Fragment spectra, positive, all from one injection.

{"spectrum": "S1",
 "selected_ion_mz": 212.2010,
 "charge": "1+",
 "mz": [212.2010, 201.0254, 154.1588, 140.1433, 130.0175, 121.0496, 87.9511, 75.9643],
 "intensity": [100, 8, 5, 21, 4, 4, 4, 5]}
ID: Ion formula C13H26NO+; adduct and structure open. Observed at 3.9 min. CE 21.
Peak assignments: m/z 140.1433 C9H18N+ loss of C4H8O | m/z 154.1588 C10H20N+ loss of C3H6O | m/z 212.2010 C13H26NO+ (precursor)

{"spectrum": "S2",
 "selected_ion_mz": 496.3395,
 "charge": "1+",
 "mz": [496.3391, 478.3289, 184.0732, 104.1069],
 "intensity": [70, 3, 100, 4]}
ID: Ion formula C24H51NO7P+; adduct and structure open. Class: Glycerophospholipids. Observed at 4.4 min. CE 21.
Peak assignments: m/z 104.1069 C5H14NO+ | m/z 184.0732 C5H15NO4P+ | m/z 496.3391 C24H51NO7P+ (precursor)

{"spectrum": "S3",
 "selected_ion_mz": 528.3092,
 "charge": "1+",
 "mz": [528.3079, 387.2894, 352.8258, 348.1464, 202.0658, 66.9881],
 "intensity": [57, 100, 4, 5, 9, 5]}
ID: Fragments are those of a lysophosphatidylethanolamine. Mass fits LPE 22:5, C27H46NO7P, as [M+H]+. Observed at 4.3 min. CE 21.
Peak assignments: m/z 202.0658 C15H8N+ | m/z 387.2894 C25H39O3+ loss of C2H8NO4P | m/z 528.3079 C27H47NO7P+ (precursor)

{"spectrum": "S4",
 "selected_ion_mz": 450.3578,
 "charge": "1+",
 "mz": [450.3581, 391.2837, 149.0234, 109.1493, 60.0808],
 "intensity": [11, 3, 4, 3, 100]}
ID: Ion formula C27H48NO4+; adduct and structure open. Observed at 4.3 min. CE 21.
Peak assignments: m/z 60.0808 C3H10N+ | m/z 149.0234 C8H5O3+ | m/z 450.3581 C27H48NO4+ (precursor)

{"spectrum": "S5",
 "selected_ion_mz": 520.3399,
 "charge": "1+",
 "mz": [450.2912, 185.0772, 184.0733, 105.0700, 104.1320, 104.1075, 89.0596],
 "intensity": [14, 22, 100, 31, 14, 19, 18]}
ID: [M+H]+ of LPC 18:2, C26H50NO7P (rule-based lipid annotation). The chain is known only by its carbons and double bonds. Observed at 4.3 min. CE 21.
Peak assignments: m/z 104.1075 C5H14NO+ | m/z 105.0700 C8H9+ | m/z 184.0733 C5H15NO4P+

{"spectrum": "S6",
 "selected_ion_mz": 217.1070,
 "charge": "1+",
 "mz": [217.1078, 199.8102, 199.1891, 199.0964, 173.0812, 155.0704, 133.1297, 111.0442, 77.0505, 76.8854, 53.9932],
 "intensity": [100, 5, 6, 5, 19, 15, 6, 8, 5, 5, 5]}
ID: Ion formula C10H17O5+; adduct and structure open. May be an in-source fragment. Observed at 4.4 min. CE 21.
Peak assignments: m/z 111.0442 C6H7O2+ loss of C4H10O3 | m/z 155.0704 C8H11O3+ loss of C2H6O2 | m/z 173.0812 C8H13O4+ loss of C2H4O | m/z 199.0964 C10H15O4+ loss of H2O | m/z 217.1078 C10H17O5+ (precursor)

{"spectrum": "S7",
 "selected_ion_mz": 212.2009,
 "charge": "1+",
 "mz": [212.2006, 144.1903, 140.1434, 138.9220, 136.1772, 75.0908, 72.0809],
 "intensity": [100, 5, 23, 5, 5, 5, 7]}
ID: Ion formula C13H26NO+; adduct and structure open. Observed at 3.5 min. CE 21.
Peak assignments: m/z 72.0809 C4H10N+ loss of C9H16O | m/z 140.1434 C9H18N+ loss of C4H8O | m/z 212.2006 C13H26NO+ (precursor)

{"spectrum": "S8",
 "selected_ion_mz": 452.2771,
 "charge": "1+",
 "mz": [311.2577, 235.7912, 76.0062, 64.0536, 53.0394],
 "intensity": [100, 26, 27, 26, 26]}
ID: Lipid: LPE 16:1 (C21H42NO7P, [M+H]+). Double-bond position and branching are not determined. Observed at 4.0 min. CE 21.
Peak assignments: m/z 53.0394 C4H5+ | m/z 311.2577 C19H35O3+ loss of C2H8NO4P

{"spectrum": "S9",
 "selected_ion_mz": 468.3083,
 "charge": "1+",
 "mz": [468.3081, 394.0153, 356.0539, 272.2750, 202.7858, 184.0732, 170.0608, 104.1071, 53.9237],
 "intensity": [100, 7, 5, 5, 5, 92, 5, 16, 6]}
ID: Fragments are those of a lysophosphatidylcholine. Mass fits LPC 14:0, C22H46NO7P, as [M+H]+. Observed at 3.4 min. CE 21.
Peak assignments: m/z 104.1071 C5H14NO+ | m/z 170.0608 C11H8NO+ | m/z 184.0732 C5H15NO4P+ | m/z 468.3081 C22H47NO7P+ (precursor)

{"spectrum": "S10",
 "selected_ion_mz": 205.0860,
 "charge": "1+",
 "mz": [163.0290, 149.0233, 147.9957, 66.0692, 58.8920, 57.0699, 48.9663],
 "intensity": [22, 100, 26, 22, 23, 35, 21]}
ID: Ion formula C12H13O3+; adduct and structure open. Observed at 4.1 min. CE 21.
Possible structures for C12H14O4 [M+H-H2O]+ (probability): Diethyl phthalate, CCOC(=O)c1ccccc1C(=O)OCC, p=0.30 | Monobutyl phthalate, CCCCOC(=O)c1ccccc1C(=O)O, p=0.08 | none of these, p=0.62
Peak assignments: m/z 57.0699 C4H9+ loss of C8H4O3 | m/z 149.0233 C8H5O3+ loss of C4H8

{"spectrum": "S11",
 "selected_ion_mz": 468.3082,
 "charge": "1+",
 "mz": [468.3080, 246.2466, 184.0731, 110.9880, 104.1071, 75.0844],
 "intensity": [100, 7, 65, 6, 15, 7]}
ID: [M+H]+ of LPC 14:0, C22H46NO7P (rule-based lipid annotation). Observed at 3.7 min. CE 21.
Peak assignments: m/z 104.1071 C5H14NO+ | m/z 184.0731 C5H15NO4P+ | m/z 468.3080 C22H47NO7P+ (precursor)

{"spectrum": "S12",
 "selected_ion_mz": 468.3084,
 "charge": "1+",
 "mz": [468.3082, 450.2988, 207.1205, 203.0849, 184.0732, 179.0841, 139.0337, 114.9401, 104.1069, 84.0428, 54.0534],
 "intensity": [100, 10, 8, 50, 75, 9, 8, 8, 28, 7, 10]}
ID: LPC 14:0, C22H46NO7P, [M+H]+; lysophosphatidylcholine by its class-specific fragments. Observed at 3.8 min. CE 21.
Peak assignments: m/z 104.1069 C5H14NO+ | m/z 184.0732 C5H15NO4P+ | m/z 450.2988 C22H45NO6P+ loss of H2O | m/z 468.3082 C22H47NO7P+ (precursor)

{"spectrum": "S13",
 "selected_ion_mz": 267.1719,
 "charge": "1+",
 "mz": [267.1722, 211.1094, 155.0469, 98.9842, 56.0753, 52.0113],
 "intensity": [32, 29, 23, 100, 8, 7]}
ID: Best structure, with high confidence: Tributyl phosphate, CCCCOP(=O)(OCCCC)OCCCC (C12H27O4P, [M+H]+). Observed at 3.2 min. CE 21.
Possible structures for C12H27O4P [M+H]+ (probability): Tributyl phosphate, CCCCOP(=O)(OCCCC)OCCCC, p=0.91 | none of these, p=0.09
Peak assignments: m/z 98.9842 H4O4P+ loss of C12H24 | m/z 155.0469 C4H12O4P+ loss of C8H16 | m/z 211.1094 C8H20O4P+ (piece *OP(=O)(OCCCC)OCCCC) | m/z 267.1722 C12H28O4P+ (precursor)

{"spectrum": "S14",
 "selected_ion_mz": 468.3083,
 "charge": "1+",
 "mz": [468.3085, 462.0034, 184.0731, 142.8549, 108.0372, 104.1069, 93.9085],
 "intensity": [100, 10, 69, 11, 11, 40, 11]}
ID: Level 3: LPC 14:0 | C22H46NO7P | [M+H]+. Observed at 4.0 min. CE 21.
Peak assignments: m/z 104.1069 C5H14NO+ | m/z 184.0731 C5H15NO4P+ | m/z 468.3085 C22H47NO7P+ (precursor)

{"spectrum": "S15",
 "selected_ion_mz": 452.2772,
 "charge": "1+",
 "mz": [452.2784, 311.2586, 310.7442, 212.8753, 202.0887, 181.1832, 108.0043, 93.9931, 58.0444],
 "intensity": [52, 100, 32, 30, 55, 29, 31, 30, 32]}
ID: LPE 16:1, C21H42NO7P, [M+H]+; lysophosphatidylethanolamine by its class-specific fragments. Observed at 3.7 min. CE 21.
Peak assignments: m/z 93.9931 C4NO2+ | m/z 311.2586 C19H35O3+ loss of C2H8NO4P | m/z 452.2784 C21H43NO7P+ (precursor)

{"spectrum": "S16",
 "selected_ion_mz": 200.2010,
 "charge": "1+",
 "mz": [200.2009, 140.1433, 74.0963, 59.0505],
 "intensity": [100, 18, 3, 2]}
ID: Ion formula C12H26NO+; adduct and structure open. Observed at 3.4 min. CE 21.
Peak assignments: m/z 74.0963 C4H12N+ loss of C8H14O | m/z 140.1433 C9H18N+ loss of C3H8O | m/z 200.2009 C12H26NO+ (precursor)

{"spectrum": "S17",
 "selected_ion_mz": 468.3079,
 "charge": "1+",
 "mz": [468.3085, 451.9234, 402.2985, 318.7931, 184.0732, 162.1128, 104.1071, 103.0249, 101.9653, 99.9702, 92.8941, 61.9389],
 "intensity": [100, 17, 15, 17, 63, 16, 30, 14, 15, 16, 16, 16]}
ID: [M+H]+ of LPC 14:0, C22H46NO7P (rule-based lipid annotation). Observed at 4.1 min. CE 21.
Peak assignments: m/z 104.1071 C5H14NO+ | m/z 162.1128 C7H16NO3+ | m/z 184.0732 C5H15NO4P+ | m/z 468.3085 C22H47NO7P+ (precursor)

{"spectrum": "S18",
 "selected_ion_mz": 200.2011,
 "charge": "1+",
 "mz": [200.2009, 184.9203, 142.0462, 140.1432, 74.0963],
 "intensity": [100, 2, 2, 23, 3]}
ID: Ion formula C12H26NO+; adduct and structure open. Observed at 3.7 min. CE 21.
Peak assignments: m/z 74.0963 C4H12N+ loss of C8H14O | m/z 140.1432 C9H18N+ loss of C3H8O | m/z 200.2009 C12H26NO+ (precursor)

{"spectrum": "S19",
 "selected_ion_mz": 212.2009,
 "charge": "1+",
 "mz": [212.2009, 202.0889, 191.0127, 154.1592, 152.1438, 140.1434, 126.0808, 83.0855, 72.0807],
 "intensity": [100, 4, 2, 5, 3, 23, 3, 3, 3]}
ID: Ion formula C13H26NO+; adduct and structure open. Observed at 4.4 min. CE 21.
Peak assignments: m/z 72.0807 C4H10N+ loss of C9H16O | m/z 83.0855 C6H11+ loss of C7H15NO | m/z 140.1434 C9H18N+ loss of C4H8O | m/z 152.1438 C10H18N+ loss of C3H8O | m/z 154.1592 C10H20N+ loss of C3H6O | m/z 212.2009 C13H26NO+ (precursor)

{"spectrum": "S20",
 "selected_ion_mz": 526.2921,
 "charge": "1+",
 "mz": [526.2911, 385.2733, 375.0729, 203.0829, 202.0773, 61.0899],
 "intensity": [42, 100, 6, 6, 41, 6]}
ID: [M+H]+ of LPE 22:6, C27H44NO7P (rule-based lipid annotation). Observed at 4.0 min. CE 21.
Peak assignments: m/z 385.2733 C25H37O3+ loss of C2H8NO4P | m/z 526.2911 C27H45NO7P+ (precursor)

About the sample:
Sample origin: Homo sapiens; human cytomegalovirus
Mass spectrometer: Thermo Orbitrap Exploris 240
Sample metadata: treatment: HCMV infection with vehicle (water); material: cultured primary fibroblast cells; strain: primary human foreskin fibroblasts (HFF); time: 72 hours post infection; method: positive mode, reversed phase C18; sample source: Primary human fibroblast cells (HFF)
Title: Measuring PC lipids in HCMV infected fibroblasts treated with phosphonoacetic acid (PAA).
